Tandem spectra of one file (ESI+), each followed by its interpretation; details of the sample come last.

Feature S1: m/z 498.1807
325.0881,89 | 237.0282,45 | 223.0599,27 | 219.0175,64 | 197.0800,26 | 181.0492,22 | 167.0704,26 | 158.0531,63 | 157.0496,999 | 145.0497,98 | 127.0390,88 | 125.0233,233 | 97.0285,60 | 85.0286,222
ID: Likely formula C19H28O14 ([M+NH4]+, ion C19H32NO14+). Observed at 29 s.
Possible structures for C19H28O14 [M+NH4]+ (probability): COc1cc(OC2OC(COC3OC(CO)C(O)C(O)C3O)C(O)C(O)C2O)cc(O)c1O (in silico) 9%; COc1c(O)cc(OC2OC(COC3OC(CO)C(O)C(O)C3O)C(O)C(O)C2O)cc1O (in silico) 4%; other 87%
Peak formulas, by exact mass: 157.0496 C7H9O4+; 145.0497 C6H9O4+; 127.0390 C6H7O3+; 125.0233 C6H5O3+; 97.0285 C5H5O2+; 85.0286 C4H5O2+

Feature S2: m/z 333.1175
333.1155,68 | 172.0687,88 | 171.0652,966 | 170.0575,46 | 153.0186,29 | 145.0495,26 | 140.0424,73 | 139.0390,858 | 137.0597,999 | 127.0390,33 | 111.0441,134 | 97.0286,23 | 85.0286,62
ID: Likely formula C14H20O9 ([M+H]+, ion C14H21O9+). Observed at 32 s.
Peak formulas, by exact mass: 333.1155 C14H21O9+ precursor; 171.0652 C8H11O4+ (C6H10O5 lost); 139.0390 C7H7O3+ (C7H14O6 lost); 137.0597 C8H9O2+ (C6H12O7 lost); 111.0441 C6H7O2+; 85.0286 C4H5O2+

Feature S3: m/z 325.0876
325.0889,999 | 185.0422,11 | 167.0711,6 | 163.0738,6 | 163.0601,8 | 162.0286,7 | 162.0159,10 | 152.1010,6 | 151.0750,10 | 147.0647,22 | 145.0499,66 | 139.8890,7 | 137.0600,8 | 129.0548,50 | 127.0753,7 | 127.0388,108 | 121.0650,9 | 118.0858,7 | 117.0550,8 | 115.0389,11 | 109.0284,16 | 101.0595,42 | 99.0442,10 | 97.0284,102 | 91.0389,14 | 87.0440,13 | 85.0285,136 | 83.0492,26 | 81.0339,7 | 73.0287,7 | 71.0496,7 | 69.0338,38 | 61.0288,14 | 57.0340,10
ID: Likely formula C13H18O8 ([M+Na]+, ion C13H18NaO8+). Observed at 26 s.
Peak formulas, by exact mass: 325.0889 C13H18NaO8+ precursor; 185.0422 C6H10NaO5+ (C7H8O3 lost); 167.0711 C9H11O3+ (C4H7NaO5 lost); 163.0738 C8H12NaO2+ (C5H6O6 lost); 163.0601 C6H11O5+ (C7H7NaO3 lost); 151.0750 C9H11O2+ (C4H7NaO6 lost); 147.0647 C6H11O4+ (C7H7NaO4 lost); 145.0499 C6H9O4+ (C7H9NaO4 lost); 137.0600 C8H9O2+ (C5H9NaO6 lost); 129.0548 C6H9O3+ (C7H9NaO5 lost); 127.0753 C7H11O2+ (C6H7NaO6 lost); 127.0388 C6H7O3+ (C7H11NaO5 lost); 121.0650 C8H9O+; 117.0550 C5H9O3+; 115.0389 C5H7O3+; 109.0284 C6H5O2+; 101.0595 C5H9O2+; 99.0442 C5H7O2+; 97.0284 C5H5O2+; 91.0389 C3H7O3+; 87.0440 C4H7O2+; 85.0285 C4H5O2+; 83.0492 C5H7O+; 81.0339 C5H5O+; 73.0287 C3H5O2+; 71.0496 C4H7O+; 69.0338 C4H5O+; 61.0288 C2H5O2+; 57.0340 C3H5O+

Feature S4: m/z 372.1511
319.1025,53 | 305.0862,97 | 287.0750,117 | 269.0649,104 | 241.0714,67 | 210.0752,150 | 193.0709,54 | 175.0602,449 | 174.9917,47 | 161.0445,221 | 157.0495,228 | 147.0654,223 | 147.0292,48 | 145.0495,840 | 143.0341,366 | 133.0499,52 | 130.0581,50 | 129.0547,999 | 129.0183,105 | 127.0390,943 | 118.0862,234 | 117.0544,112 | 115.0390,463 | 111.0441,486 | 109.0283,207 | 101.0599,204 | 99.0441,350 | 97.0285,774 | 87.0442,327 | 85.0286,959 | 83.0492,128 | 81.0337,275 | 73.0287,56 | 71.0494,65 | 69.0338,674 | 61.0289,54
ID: Ion formula C13H26NO11+; adduct and structure open. Observed at 23 s.
Peak formulas, by exact mass: 319.1025 C13H19O9+ (2 H2O + NH3 lost); 305.0862 C12H17O9+ (CH9NO2 lost); 287.0750 C12H15O8+ (CH11NO3 lost); 269.0649 C12H13O7+ (CH13NO4 lost); 241.0714 C11H13O6+ (C2H13NO5 lost); 210.0752 C10H12NO4+ (C3H14O7 lost); 193.0709 C7H13O6+ (C6H13NO5 lost); 175.0602 C7H11O5+ (C6H15NO6 lost); 161.0445 C6H9O5+; 157.0495 C7H9O4+; 147.0654 C6H11O4+; 147.0292 C5H7O5+; 145.0495 C6H9O4+; 143.0341 C6H7O4+; 133.0499 C5H9O4+; 129.0547 C6H9O3+; 129.0183 C5H5O4+; 127.0390 C6H7O3+; 117.0544 C5H9O3+; 115.0390 C5H7O3+; 111.0441 C6H7O2+; 109.0283 C6H5O2+; 101.0599 C5H9O2+; 99.0441 C5H7O2+; 97.0285 C5H5O2+; 87.0442 C4H7O2+; 85.0286 C4H5O2+; 83.0492 C5H7O+; 81.0337 C5H5O+; 73.0287 C3H5O2+; 71.0494 C4H7O+; 69.0338 C4H5O+; 61.0289 C2H5O2+

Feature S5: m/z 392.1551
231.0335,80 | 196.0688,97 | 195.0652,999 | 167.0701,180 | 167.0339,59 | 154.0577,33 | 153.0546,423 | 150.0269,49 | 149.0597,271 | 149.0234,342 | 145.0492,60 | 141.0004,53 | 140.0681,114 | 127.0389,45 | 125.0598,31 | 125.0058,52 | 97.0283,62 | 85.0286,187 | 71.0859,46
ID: Likely formula C16H22O10 ([M+NH4]+, ion C16H26NO10+). Observed at 28 s.
Peak formulas, by exact mass: 231.0335 C5H11O10+ (C11H15N lost); 195.0652 C10H11O4+ (C6H15NO6 lost); 167.0701 C9H11O3+; 167.0339 C8H7O4+; 153.0546 C8H9O3+; 149.0597 C9H9O2+; 149.0234 C8H5O3+; 145.0492 C6H9O4+; 127.0389 C6H7O3+; 97.0283 C5H5O2+; 85.0286 C4H5O2+; 71.0859 C5H11+

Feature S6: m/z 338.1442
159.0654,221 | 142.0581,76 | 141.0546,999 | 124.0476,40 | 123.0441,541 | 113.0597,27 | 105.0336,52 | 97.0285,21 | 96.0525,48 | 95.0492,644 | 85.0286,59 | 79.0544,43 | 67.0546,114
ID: Likely formula C13H20O9 ([M+NH4]+, ion C13H24NO9+). Observed at 31 s.
Peak formulas, by exact mass: 159.0654 C7H11O4+ (C6H13NO5 lost); 141.0546 C7H9O3+ (C6H15NO6 lost); 123.0441 C7H7O2+; 105.0336 C7H5O+; 95.0492 C6H7O+; 85.0286 C4H5O2+; 79.0544 C6H7+; 67.0546 C5H7+

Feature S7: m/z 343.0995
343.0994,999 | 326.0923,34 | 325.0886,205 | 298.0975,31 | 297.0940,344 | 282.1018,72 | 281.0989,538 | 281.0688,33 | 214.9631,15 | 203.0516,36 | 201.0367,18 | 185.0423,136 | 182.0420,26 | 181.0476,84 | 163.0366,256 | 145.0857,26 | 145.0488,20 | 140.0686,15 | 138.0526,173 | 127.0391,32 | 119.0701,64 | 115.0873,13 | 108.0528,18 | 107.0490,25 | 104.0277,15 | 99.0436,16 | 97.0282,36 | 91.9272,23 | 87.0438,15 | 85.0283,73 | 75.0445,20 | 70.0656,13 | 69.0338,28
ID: Likely formula C13H20O9 ([M+Na]+, ion C13H20NaO9+). Observed at 32 s.
Peak formulas, by exact mass: 343.0994 C13H20NaO9+ precursor; 325.0886 C13H18NaO8+ (H2O lost); 297.0940 C12H18NaO7+ (CH2O2 lost); 281.0989 C12H18NaO6+ (CH2O3 lost); 203.0516 C6H12NaO6+ (C7H8O3 lost); 185.0423 C6H10NaO5+ (C7H10O4 lost); 181.0476 C7H10NaO4+ (C6H10O5 lost); 163.0366 C7H8NaO3+ (C6H12O6 lost); 145.0857 C7H13O3+ (C6H7NaO6 lost); 127.0391 C6H7O3+; 119.0701 C5H11O3+; 107.0490 C7H7O+; 97.0282 C5H5O2+; 85.0283 C4H5O2+; 69.0338 C4H5O+

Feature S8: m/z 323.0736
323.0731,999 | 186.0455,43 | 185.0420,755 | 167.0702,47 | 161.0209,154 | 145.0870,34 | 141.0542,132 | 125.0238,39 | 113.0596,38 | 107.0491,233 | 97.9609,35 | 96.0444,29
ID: Likely formula C13H16O8 ([M+Na]+, ion C13H16NaO8+). Observed at 43 s.
Possible structures for C13H16O8 [M+Na]+ (probability): 1-(4-Hydroxybenzoyl)glucose, O=C(OC1OC(CO)C(O)C(O)C1O)c1ccc(O)cc1 4%; Benzoic acid + 1O, O-Hex, O=C(O)c1ccccc1OC1OC(CO)C(O)C(O)C1O 4%; glucosyl salicylate, O=C(OC1OC(CO)C(O)C(O)C1O)c1ccccc1O 3%; other 89%
Peak formulas, by exact mass: 323.0731 C13H16NaO8+ precursor; 185.0420 C6H10NaO5+ (C7H6O3 lost); 167.0702 C9H11O3+ (C4H5NaO5 lost); 161.0209 C7H6NaO3+ (C6H10O5 lost); 141.0542 C7H9O3+ (C6H7NaO5 lost); 125.0238 C6H5O3+ (C7H11NaO5 lost); 113.0596 C6H9O2+; 107.0491 C7H7O+

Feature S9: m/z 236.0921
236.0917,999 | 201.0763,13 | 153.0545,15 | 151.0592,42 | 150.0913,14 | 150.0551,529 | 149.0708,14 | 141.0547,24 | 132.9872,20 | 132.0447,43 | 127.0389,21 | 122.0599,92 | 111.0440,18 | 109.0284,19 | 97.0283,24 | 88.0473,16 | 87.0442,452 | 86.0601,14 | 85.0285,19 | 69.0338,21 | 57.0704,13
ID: Ion formula C12H14NO4+; adduct and structure open. Observed at 24 s.
Peak formulas, by exact mass: 236.0917 C12H14NO4+ precursor; 150.0551 C8H8NO2+ (C4H6O2 lost); 141.0547 C7H9O3+ (C5H5NO lost); 132.0447 C8H6NO+ (C4H8O3 lost); 122.0599 C7H8NO+ (C5H6O3 lost); 97.0283 C5H5O2+ (C7H9NO2 lost); 87.0442 C4H7O2+ (C8H7NO2 lost)

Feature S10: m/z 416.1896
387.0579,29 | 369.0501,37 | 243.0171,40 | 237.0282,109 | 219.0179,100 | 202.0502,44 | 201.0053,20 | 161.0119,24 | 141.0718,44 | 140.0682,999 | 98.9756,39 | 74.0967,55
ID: Unknown. Observed at 40 s.

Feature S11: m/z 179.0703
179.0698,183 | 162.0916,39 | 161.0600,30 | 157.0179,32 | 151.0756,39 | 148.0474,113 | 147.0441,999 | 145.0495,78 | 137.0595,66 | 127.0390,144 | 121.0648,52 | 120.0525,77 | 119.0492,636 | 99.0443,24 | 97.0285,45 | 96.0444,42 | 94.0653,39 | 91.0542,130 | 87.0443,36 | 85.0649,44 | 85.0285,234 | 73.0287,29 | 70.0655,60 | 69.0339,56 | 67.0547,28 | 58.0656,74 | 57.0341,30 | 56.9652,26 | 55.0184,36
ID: Ion formula C10H11O3+; adduct and structure open. Observed at 26 s.
Peak formulas, by exact mass: 179.0698 C10H11O3+ precursor; 147.0441 C9H7O2+ (CH4O lost); 137.0595 C8H9O2+ (C2H2O lost); 127.0390 C6H7O3+ (C4H4 lost); 121.0648 C8H9O+ (C2H2O2 lost); 119.0492 C8H7O+ (C2H4O2 lost); 97.0285 C5H5O2+ (C5H6O lost); 91.0542 C7H7+ (C3H4O3 lost); 85.0285 C4H5O2+ (C6H6O lost); 69.0339 C4H5O+ (C6H6O2 lost)

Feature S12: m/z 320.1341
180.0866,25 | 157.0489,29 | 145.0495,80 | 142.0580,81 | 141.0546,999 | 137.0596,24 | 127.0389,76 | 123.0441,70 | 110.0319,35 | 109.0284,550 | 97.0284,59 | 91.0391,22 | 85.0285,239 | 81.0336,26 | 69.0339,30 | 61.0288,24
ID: Ion formula C13H22NO8+; adduct and structure open. Likely class: Organooxygen compounds. Observed at 28 s.
Peak formulas, by exact mass: 145.0495 C6H9O4+ (C7H13NO4 lost); 141.0546 C7H9O3+ (C6H13NO5 lost); 127.0389 C6H7O3+ (C7H15NO5 lost); 123.0441 C7H7O2+ (C6H15NO6 lost); 109.0284 C6H5O2+; 97.0284 C5H5O2+; 85.0285 C4H5O2+

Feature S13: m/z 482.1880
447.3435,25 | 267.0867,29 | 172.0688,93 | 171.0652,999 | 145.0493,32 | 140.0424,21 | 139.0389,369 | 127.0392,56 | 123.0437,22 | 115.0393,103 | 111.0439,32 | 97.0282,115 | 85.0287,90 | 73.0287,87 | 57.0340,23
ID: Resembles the [M+NH4]+ spectrum of Primeverin (COC(=O)c1ccc(OC)cc1OC1OC(COC2OCC(O)C(O)C2O)C(O)C(O)C1O, m/z 494.1868); the precursor differs by -C. That gives C19H28O13 ([M+NH4]+). The scaffold is a hypothesis. Observed at 36 s.
Peak formulas, by exact mass: 171.0652 C8H11O4+; 145.0493 C6H9O4+; 139.0389 C7H7O3+; 127.0392 C6H7O3+; 123.0437 C7H7O2+; 115.0393 C5H7O3+; 111.0439 C6H7O2+; 97.0282 C5H5O2+; 85.0287 C4H5O2+; 73.0287 C3H5O2+

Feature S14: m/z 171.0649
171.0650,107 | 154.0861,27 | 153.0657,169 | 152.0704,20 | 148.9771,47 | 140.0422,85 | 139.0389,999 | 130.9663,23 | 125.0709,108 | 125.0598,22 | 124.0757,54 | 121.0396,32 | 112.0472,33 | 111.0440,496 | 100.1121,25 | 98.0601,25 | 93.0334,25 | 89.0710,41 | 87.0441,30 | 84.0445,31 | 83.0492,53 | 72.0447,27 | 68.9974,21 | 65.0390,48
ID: Likely formula C8H10O4 ([M+H]+, ion C8H11O4+). Observed at 32 s.
Peak formulas, by exact mass: 171.0650 C8H11O4+ precursor; 139.0389 C7H7O3+ (CH4O lost); 111.0440 C6H7O2+ (C2H4O2 lost); 83.0492 C5H7O+ (C3H4O3 lost); 65.0390 C5H5+ (C3H6O4 lost)

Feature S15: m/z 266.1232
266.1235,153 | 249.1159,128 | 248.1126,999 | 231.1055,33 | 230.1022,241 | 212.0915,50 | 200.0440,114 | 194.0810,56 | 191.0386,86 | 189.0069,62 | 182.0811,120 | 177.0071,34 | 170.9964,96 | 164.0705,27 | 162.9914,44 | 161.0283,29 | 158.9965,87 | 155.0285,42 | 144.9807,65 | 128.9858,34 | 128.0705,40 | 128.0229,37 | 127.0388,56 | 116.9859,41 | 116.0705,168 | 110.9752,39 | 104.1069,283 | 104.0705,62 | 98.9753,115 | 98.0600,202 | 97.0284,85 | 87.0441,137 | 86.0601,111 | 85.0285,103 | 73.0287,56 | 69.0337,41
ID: Likely formula C10H19NO7 ([M+H]+, ion C10H20NO7+). Likely class: Carboxylic acids and derivatives. Observed at 19 s.
Possible structures for C10H19NO7 [M+H]+ (probability): 1-[(3-carboxypropyl)amino]-1-deoxy-fructofuranose, O=C(O)CCCNCC1(O)OC(CO)C(O)C1O 30%; O=C(O)CCCNCC1(O)OCC(O)C(O)C1O 9%; O=C(O)CCCNC1C(O)OC(CO)C(O)C1O 6%; O=C(O)CCCNCC(=O)C(O)C(O)C(O)CO 4%; O=C(O)CCCNCC1OC(O)(CO)C(O)C1O 3%; other 48%
Peak formulas, by exact mass: 266.1235 C10H20NO7+ precursor; 248.1126 C10H18NO6+ (H2O lost); 230.1022 C10H16NO5+ (2 H2O lost); 212.0915 C10H14NO4+ (3 H2O lost); 194.0810 C10H12NO3+ (H8O4 lost); 182.0811 C9H12NO3+ (CH8O4 lost); 127.0388 C6H7O3+ (C4H13NO4 lost); 116.0705 C5H10NO2+ (C5H10O5 lost); 104.1069 C5H14NO+ (C5H6O6 lost); 104.0705 C4H10NO2+ (C6H10O5 lost); 98.0600 C5H8NO+ (C5H12O6 lost); 97.0284 C5H5O2+ (C5H15NO5 lost); 87.0441 C4H7O2+ (C6H13NO5 lost); 86.0601 C4H8NO+ (C6H12O6 lost); 85.0285 C4H5O2+ (C6H15NO5 lost); 73.0287 C3H5O2+ (C7H15NO5 lost); 69.0337 C4H5O+ (C6H15NO6 lost)

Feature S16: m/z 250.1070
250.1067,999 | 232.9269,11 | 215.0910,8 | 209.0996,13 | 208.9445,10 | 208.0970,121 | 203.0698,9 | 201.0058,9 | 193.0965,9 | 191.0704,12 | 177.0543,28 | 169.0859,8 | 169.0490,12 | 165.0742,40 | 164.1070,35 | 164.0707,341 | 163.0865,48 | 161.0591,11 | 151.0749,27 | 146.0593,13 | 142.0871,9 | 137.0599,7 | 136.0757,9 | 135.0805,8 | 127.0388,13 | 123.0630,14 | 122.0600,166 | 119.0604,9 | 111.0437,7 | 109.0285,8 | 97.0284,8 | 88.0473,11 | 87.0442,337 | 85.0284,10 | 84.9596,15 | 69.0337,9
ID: Ion formula C13H16NO4+; adduct and structure open. Observed at 34 s.
Peak formulas, by exact mass: 250.1067 C13H16NO4+ precursor; 208.0970 C11H14NO3+ (C2H2O lost); 177.0543 C10H9O3+ (C3H7NO lost); 164.1070 C10H14NO+ (C3H2O3 lost); 164.0707 C9H10NO2+ (C4H6O2 lost); 151.0749 C9H11O2+ (C4H5NO2 lost); 122.0600 C7H8NO+ (C6H8O3 lost); 87.0442 C4H7O2+ (C9H9NO2 lost)

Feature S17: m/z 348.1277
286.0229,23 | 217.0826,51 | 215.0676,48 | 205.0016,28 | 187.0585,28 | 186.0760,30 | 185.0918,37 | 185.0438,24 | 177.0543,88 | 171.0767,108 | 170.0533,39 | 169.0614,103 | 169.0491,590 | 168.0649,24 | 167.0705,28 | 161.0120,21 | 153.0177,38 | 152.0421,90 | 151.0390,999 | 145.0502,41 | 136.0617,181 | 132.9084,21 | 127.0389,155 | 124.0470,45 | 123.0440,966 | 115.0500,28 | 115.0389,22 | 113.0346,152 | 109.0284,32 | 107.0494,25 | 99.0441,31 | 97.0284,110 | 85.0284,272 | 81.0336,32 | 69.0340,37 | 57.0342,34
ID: Likely formula C14H18O9 ([M+NH4]+, ion C14H22NO9+). Likely class: Organooxygen compounds. Observed at 27 s.
Possible structures for C14H18O9 [M+NH4]+ (probability): O=C(O)Cc1ccc(O)cc1OC1OC(CO)C(O)C(O)C1O 21%; Phenylacetic acid + 2O, O-Hex, O=C(O)Cc1cc(O)ccc1OC1OC(CO)C(O)C(O)C1O 4%; other 75%
Peak formulas, by exact mass: 177.0543 C10H9O3+ (C4H13NO6 lost); 169.0491 C8H9O4+ (C6H13NO5 lost); 151.0390 C8H7O3+ (C6H15NO6 lost); 145.0502 C6H9O4+; 127.0389 C6H7O3+; 123.0440 C7H7O2+; 97.0284 C5H5O2+; 85.0284 C4H5O2+

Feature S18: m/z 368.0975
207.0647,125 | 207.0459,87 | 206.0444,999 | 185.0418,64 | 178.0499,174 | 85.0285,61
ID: Likely formula C16H17NO9 ([M+H]+, ion C16H18NO9+). Observed at 40 s.
Possible structures for C16H17NO9 [M+H]+ (probability): Xanthurenate-8-O-glucoside, O=C(O)c1cc(O)c2cccc(OC3OC(CO)C(O)C(O)C3O)c2n1 19%; O=C(O)c1cc(OC2OC(CO)C(O)C(O)C2O)c2cccc(O)c2n1 3%; other 78%
Peak formulas, by exact mass: 207.0647 C11H11O4+ (C5H7NO5 lost); 206.0444 C10H8NO4+ (C6H10O5 lost); 178.0499 C9H8NO3+ (C7H10O6 lost); 85.0285 C4H5O2+

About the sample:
Source: Mus musculus
Instrument: Q Exactive
Preparation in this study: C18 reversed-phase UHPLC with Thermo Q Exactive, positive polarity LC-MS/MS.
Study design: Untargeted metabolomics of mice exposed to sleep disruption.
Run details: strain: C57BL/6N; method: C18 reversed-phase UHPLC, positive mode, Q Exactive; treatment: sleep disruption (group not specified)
Dataset: ONR MouseStudy
Repository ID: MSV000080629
